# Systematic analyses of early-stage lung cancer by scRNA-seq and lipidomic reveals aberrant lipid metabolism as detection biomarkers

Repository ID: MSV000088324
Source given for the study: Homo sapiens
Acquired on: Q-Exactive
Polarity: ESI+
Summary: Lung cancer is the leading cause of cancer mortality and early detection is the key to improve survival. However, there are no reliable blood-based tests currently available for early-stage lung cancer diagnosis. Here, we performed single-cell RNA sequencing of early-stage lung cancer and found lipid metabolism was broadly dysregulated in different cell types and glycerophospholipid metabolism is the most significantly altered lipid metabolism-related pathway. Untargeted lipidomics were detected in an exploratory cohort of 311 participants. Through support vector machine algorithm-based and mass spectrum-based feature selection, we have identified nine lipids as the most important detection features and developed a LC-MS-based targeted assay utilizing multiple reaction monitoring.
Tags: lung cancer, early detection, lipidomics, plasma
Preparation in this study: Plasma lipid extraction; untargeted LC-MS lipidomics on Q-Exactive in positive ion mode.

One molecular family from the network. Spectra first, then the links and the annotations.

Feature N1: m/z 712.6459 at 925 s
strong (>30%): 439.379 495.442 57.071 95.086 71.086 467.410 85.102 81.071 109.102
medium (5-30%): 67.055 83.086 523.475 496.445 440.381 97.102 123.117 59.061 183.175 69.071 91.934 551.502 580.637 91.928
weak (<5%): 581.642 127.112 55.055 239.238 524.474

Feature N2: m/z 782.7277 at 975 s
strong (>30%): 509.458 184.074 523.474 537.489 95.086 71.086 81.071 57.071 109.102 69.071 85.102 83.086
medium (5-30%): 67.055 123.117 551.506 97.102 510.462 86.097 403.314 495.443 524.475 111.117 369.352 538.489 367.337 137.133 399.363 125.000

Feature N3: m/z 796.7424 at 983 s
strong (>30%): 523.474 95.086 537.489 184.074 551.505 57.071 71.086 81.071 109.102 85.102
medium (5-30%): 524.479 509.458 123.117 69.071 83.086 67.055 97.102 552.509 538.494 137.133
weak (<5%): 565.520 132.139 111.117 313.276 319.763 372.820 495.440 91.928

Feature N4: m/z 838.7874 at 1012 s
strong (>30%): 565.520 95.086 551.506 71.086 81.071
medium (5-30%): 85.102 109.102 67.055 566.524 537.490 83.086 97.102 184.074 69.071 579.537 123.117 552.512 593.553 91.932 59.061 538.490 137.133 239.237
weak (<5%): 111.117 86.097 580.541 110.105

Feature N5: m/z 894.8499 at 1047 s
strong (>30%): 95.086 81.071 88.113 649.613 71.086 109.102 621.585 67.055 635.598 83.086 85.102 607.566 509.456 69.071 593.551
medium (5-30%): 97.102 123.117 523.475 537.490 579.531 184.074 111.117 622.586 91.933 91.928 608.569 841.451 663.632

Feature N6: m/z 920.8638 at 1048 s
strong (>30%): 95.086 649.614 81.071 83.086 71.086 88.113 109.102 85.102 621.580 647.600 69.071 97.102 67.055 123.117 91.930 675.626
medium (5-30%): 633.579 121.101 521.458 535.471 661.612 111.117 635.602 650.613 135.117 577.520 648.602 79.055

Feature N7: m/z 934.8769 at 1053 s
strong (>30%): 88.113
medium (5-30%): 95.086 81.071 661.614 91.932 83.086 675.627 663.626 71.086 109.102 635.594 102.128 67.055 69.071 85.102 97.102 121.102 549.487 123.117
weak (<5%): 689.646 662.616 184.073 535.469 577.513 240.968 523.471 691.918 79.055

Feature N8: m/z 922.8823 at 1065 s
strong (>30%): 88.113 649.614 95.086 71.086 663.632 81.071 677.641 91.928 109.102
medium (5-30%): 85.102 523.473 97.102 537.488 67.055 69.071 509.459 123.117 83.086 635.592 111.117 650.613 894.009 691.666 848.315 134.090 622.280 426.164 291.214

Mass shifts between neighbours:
N4 = N3 +C3H6 (42.045)
N4 = N2 +C4H8 (56.060)
N5 = N4 +C4H8 (56.062)
N8 = N4 +C6H12 (84.095)
N2 = N1 +C5H10 (70.082)
N6 = N5 +C2H2 (26.014)
N7 = N8 +C (11.995)

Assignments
N4: triacylglycerol; TG 49:0; C52H100O6; [M+NH4]+. Only the total of carbons and double bonds is known.
N3: Level 3: TG 46:0 | C49H94O6 | [M+NH4]+. Sum composition; the individual chains are not resolved.
N2: Precursor ion composition C48H96NO6+; no structure assigned.
N5: The ion is C56H112NO6+. Class: Glycerolipids. Confidence 0.97.
N8: The ion is C58H116NO6+. Class: Glycerolipids.
N1: Lipid: TG 40:0 (C43H82O6, [M+NH4]+). Sum composition; the individual chains are not resolved.
N6: The ion is C58H114NO6+.
N7: The ion is C59H116NO6+.
